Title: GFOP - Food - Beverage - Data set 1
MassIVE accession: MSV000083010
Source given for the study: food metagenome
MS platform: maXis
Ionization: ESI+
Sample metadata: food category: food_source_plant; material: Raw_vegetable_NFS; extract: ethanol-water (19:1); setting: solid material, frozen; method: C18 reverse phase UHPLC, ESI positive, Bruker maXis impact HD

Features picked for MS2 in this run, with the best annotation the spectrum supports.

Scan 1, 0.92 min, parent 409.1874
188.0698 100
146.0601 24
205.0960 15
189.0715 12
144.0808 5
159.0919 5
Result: The ion is C22H25N4O4+. Class: Indoles and derivatives. Estimated probability 0.99.
Peaks: 144.0808 C10H10N+; 146.0601 C9H8NO+; 159.0919 C10H11N2+; 188.0698 C11H10NO2+; 205.0960 C11H13N2O2+
Chance of each structure for C11H12N2O2 [2M+H]+: 0.30 Tryptophan, NC(Cc1c[nH]c2ccccc12)C(=O)O; 0.70 not listed

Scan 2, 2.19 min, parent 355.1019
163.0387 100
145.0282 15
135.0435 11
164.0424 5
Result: Putatively Chlorogenic Acid (C16H18O9, [M+H]+): Oc1cc(C=CC(=O)OC2CC(O)(C(=O)O)CC(O)C2O)ccc1O Could also be Cryptochlorogenic acid (O=C(C=Cc1ccc(O)c(O)c1)OC1C(O)CC(O)(C(=O)O)CC1O). Compound class: Organic oxygen compounds / Organooxygen compounds.
Peaks: 135.0435 C8H7O2+; 145.0282 C9H5O2+; 163.0387 C9H7O3+ loss of C7H12O6

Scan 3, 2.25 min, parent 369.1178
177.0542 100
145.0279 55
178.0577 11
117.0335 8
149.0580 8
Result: 3-O-Feruloylquinic acid, COc1cc(C=CC(=O)OC2CC(O)(C(=O)O)CC(O)C2O)ccc1O or a close isomer (C17H20O9, [M+H]+). Class: Organooxygen compounds. Estimated probability 0.97.
Peaks: 117.0335 C8H5O+; 145.0279 C9H5O2+; 177.0542 C10H9O3+ loss of C7H12O6
Chance of each structure for C17H20O9 [M+H]+: 0.35 3-O-Feruloylquinic acid, COc1cc(C=CC(=O)OC2CC(O)(C(=O)O)CC(O)C2O)ccc1O; 0.08 COc1ccc(C=CC(=O)OC2CC(O)(C(=O)O)CC(O)C2O)cc1O; 0.04 4-Feruloylquinic acid, COc1cc(C=CC(=O)OC2C(O)CC(O)(C(=O)O)CC2O)ccc1O; 0.53 not listed

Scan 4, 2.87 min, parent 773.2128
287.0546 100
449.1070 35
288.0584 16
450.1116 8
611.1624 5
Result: The ion is C33H41O21+. Class: Flavonoids. Estimated probability 1.00.
Peaks: 287.0546 C15H11O6+; 449.1070 C21H21O11+; 611.1624 C27H31O16+ loss of C6H10O5

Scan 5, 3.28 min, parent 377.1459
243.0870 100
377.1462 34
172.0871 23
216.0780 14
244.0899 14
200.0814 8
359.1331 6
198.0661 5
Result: C17H20N4O6, seen as [M+H]+. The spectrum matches Riboflavin, Cc1cc2nc3c(=O)[nH]c(=O)nc-3n(CC(O)C(O)C(O)CO)c2cc1C (MSI level 2). (Organoheterocyclic compounds > Pteridines and derivatives).
Peaks: 172.0871 C10H10N3+; 198.0661 C11H8N3O+ loss of C6H13NO5; 200.0814 C11H10N3O+ loss of C6H11NO5; 359.1331 C17H19N4O5+ loss of H2O; 377.1462 C17H21N4O6+ (precursor)

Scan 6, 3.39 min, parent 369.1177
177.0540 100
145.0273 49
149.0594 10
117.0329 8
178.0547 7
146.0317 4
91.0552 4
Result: 3-O-Feruloylquinic acid, COc1cc(C=CC(=O)OC2CC(O)(C(=O)O)CC(O)C2O)ccc1O or a close isomer (C17H20O9, [M+H]+). Class: Organooxygen compounds. Estimated probability 0.95.
Peaks: 117.0329 C8H5O+; 145.0273 C9H5O2+; 149.0594 C9H9O2+; 177.0540 C10H9O3+ loss of C7H12O6
Chance of each structure for C17H20O9 [M+H]+: 0.36 3-O-Feruloylquinic acid, COc1cc(C=CC(=O)OC2CC(O)(C(=O)O)CC(O)C2O)ccc1O; 0.08 COc1ccc(C=CC(=O)OC2CC(O)(C(=O)O)CC(O)C2O)cc1O; 0.04 4-Feruloylquinic acid, COc1cc(C=CC(=O)OC2C(O)CC(O)(C(=O)O)CC2O)ccc1O; 0.52 not listed

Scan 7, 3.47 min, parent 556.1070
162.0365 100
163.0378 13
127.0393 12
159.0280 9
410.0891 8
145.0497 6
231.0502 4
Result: No confident match or formula.

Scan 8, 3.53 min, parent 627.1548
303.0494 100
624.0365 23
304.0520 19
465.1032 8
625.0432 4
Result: The ion is C27H31O17+. Class: Flavonoids. Estimated probability 0.99.
Peaks: 303.0494 C15H11O7+; 465.1032 C21H21O12+ loss of C6H10O5
Chance of each structure: 0.18 Delphinidin 3,5-diglucoside, OCC1OC(Oc2cc3c(OC4OC(CO)C(O)C(O)C4O)cc(O)cc3[o+]c2-c2cc(O)c(O)c(O)c2)C(O)C(O)C1O as [M]+; 0.08 q-Gal-glu, O=c1c(OC2OC(CO)C(O)C(O)C2O)c(-c2ccc(O)c(O)c2)oc2cc(OC3OC(CO)C(O)C(O)C3O)cc(O)c12 as [M+H]+; 0.74 not listed

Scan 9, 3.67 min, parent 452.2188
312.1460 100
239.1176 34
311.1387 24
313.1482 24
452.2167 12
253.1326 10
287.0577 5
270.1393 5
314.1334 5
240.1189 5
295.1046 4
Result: No confident match or formula.

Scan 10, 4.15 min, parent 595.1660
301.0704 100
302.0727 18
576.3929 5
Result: The ion is C27H31O15+. Estimated probability 1.00.
Peaks: 301.0704 C16H13O6+
Chance of each structure: 0.12 COc1cc(OC2OC(COC3OCC(O)C(O)C3O)C(O)C(O)C2O)c2c(-c3ccc(O)c(O)c3)cc(=O)oc2c1 as [M+H]+; 0.09 Peonidin 3-O-sambubioside, COc1cc(-c2[o+]c3cc(O)cc(O)c3cc2OC2OC(CO)C(O)C(O)C2OC2OCC(O)C(O)C2O)ccc1O as [M]+; 0.04 3'-Methoxyapiin, COc1cc(-c2cc(=O)c3c(O)cc(OC4OC(CO)C(O)C(O)C4OC4OCC(O)(CO)C4O)cc3o2)ccc1O as [M+H]+; 0.75 not listed

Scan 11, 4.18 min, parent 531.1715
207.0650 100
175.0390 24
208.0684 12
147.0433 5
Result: The ion is C23H31O14+. Class: Cinnamic acids and derivatives. Estimated probability 1.00.
Peaks: 147.0433 C9H7O2+; 175.0390 C10H7O3+; 207.0650 C11H11O4+

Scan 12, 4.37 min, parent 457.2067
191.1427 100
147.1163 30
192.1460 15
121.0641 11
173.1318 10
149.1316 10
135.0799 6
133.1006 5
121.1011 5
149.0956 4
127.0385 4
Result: The ion is C22H33O10+. Estimated probability 0.94.
Peaks: 121.0641 C8H9O+; 121.1011 C9H13+; 127.0385 C6H7O3+; 133.1006 C10H13+; 135.0799 C9H11O+; 147.1163 C11H15+; 149.0956 C10H13O+; 149.1316 C11H17+; 173.1318 C13H17+; 191.1427 C13H19O+

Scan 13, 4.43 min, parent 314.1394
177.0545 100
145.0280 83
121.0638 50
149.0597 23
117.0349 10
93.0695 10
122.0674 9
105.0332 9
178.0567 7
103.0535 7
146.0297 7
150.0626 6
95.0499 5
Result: C18H19NO4, seen as [M+H]+. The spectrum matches feruloyltyramine, COc1cc(C=CC(=O)NCCc2ccc(O)cc2)ccc1O (MSI level 2). Compound class: Phenols.
Peaks: 93.0695 C7H9+; 95.0499 C6H7O+; 103.0535 C8H7+; 121.0638 C8H9O+ loss of C10H11NO3; 145.0280 C9H5O2+ loss of C9H15NO2; 149.0597 C9H9O2+ loss of C9H11NO2; 177.0545 C10H9O3+ feruloyl acylium

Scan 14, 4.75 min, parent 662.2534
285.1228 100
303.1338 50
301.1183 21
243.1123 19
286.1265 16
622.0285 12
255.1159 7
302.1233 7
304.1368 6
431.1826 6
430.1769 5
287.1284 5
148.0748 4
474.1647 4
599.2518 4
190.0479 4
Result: Not annotated.

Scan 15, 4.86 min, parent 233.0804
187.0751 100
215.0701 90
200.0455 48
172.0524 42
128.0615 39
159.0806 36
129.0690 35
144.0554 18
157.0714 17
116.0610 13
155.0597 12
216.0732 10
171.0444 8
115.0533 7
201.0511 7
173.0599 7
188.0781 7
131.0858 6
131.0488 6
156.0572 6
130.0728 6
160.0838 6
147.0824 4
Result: The ion is C13H13O4+. Estimated probability 1.00.
Peaks: 115.0533 C9H7+ loss of C4H6O4; 116.0610 C9H8+•; 128.0615 C10H8+•; 129.0690 C10H9+ loss of C3H4O4; 131.0488 C9H7O+ loss of C4H6O3; 131.0858 C10H11+ loss of C3H2O4; 159.0806 C11H11O+ loss of C2H2O3; 171.0444 C11H7O2+ loss of C2H6O2; 172.0524 C11H8O2+•; 173.0599 C11H9O2+ loss of C2H4O2; 187.0751 C12H11O2+ loss of CH2O2; 200.0455 C12H8O3+•; 215.0701 C13H11O3+ loss of H2O

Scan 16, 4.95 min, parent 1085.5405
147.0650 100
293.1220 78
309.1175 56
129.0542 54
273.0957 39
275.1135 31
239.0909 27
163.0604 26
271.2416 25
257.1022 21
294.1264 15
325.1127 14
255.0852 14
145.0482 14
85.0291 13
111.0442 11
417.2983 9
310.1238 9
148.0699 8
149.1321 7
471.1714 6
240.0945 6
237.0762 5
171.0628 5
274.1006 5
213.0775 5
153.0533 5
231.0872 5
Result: Level 2: Capsianoside ii | C50H84O25 | [M+H]+ | C=CC(C)(CCC=C(C)CCC=C(C)CCC=C(C)COC1OC(C)C(O)C(OC2OC(COC3OC(C)C(O)C(O)C3O)C(O)C(O)C2O)C1O)OC1OC(CO)C(O)C(O)C1OC1OC(CO)C(O)C(O)C1O Stereochemistry is not determined. (Lipids and lipid-like molecules > Prenol lipids).
Peaks: 85.0291 C4H5O2+; 111.0442 C6H7O2+; 129.0542 C6H9O3+; 147.0650 C6H11O4+; 149.1321 C11H17+; 163.0604 C6H11O5+; 237.0762 C12H13O5+; 239.0909 C12H15O5+; 255.0852 C12H15O6+; 257.1022 C12H17O6+; 271.2416 C20H31+; 273.0957 C12H17O7+; 275.1135 C12H19O7+; 293.1220 C12H21O8+; 309.1175 C12H21O9+; 325.1127 C12H21O10+; 417.2983 C26H41O4+

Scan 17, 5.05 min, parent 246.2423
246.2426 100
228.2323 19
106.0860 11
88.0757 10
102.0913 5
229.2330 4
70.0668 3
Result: The ion is C14H32NO2+. Estimated probability 1.00.
Peaks: 228.2323 C14H30NO+ loss of H2O; 246.2426 C14H32NO2+ (precursor)

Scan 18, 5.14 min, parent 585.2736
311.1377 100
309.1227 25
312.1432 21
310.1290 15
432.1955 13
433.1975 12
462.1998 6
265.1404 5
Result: Unknown.

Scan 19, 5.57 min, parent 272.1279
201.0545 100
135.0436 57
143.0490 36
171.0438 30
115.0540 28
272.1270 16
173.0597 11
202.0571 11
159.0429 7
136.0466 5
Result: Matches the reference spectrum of Piperyline. Formula C16H17NO3, ion [M+H]+, structure O=C(C=CC=Cc1ccc2c(c1)OCO2)N1CCCC1. (Organoheterocyclic compounds / Benzodioxoles).
Peaks: 115.0540 C9H7+ loss of C7H11NO3; 135.0436 C8H7O2+ loss of C8H11NO; 143.0490 C10H7O+ loss of C6H11NO2; 159.0429 C10H7O2+ loss of C6H11NO; 171.0438 C11H7O2+ loss of C5H11NO; 173.0597 C11H9O2+ loss of C5H9NO; 201.0545 C12H9O3+ loss of C4H9N; 272.1270 C16H18NO3+ (precursor)

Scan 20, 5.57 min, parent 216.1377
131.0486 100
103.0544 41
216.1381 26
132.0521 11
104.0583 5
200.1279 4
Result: The ion is C14H18NO+. Class: Cinnamic acids and derivatives. Estimated probability 1.00.
Peaks: 103.0544 C8H7+ loss of C6H11NO; 131.0486 C9H7O+ loss of C5H11N; 216.1381 C14H18NO+ (precursor)

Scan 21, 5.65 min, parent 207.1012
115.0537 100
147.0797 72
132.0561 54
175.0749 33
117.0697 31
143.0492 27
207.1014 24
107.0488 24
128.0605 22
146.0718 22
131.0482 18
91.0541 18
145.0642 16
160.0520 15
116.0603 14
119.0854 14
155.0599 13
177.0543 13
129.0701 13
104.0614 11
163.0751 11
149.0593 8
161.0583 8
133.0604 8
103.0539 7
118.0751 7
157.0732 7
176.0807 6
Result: The ion is C12H15O3+. Estimated probability 1.00.
Peaks: 91.0541 C7H7+ loss of C5H8O3; 103.0539 C8H7+ loss of C4H8O3; 104.0614 C8H8+•; 107.0488 C7H7O+ loss of C5H8O2; 115.0537 C9H7+ loss of C3H8O3; 117.0697 C9H9+ loss of C3H6O3; 119.0854 C9H11+ loss of C3H4O3; 129.0701 C10H9+ loss of C2H6O3; 131.0482 C9H7O+ loss of C3H8O2; 132.0561 C9H8O+•; 143.0492 C10H7O+ loss of C2H8O2; 145.0642 C10H9O+ loss of C2H6O2; 146.0718 C10H10O+•; 147.0797 C10H11O+ loss of C2H4O2; 149.0593 C9H9O2+ loss of C3H6O; 160.0520 C10H8O2+•; 163.0751 C10H11O2+ loss of C2H4O; 175.0749 C11H11O2+ loss of CH4O; 177.0543 C10H9O3+ loss of C2H6; 207.1014 C12H15O3+ (precursor)

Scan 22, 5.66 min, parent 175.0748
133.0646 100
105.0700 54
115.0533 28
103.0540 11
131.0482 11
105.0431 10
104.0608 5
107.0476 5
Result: The ion is C11H11O2+. Estimated probability 1.00.
Peaks: 103.0540 C8H7+ loss of C3H4O2; 105.0700 C8H9+ loss of C3H2O2; 115.0533 C9H7+ loss of C2H4O2; 131.0482 C9H7O+ loss of C2H4O; 133.0646 C9H9O+ loss of C2H2O
Chance of each structure for C11H12O3 [M+H-H2O]+: 0.18 [4-[(1S)-1-hydroxyprop-2-enyl]phenyl] acetate, C=CC(O)c1ccc(OC(C)=O)cc1; 0.82 not listed
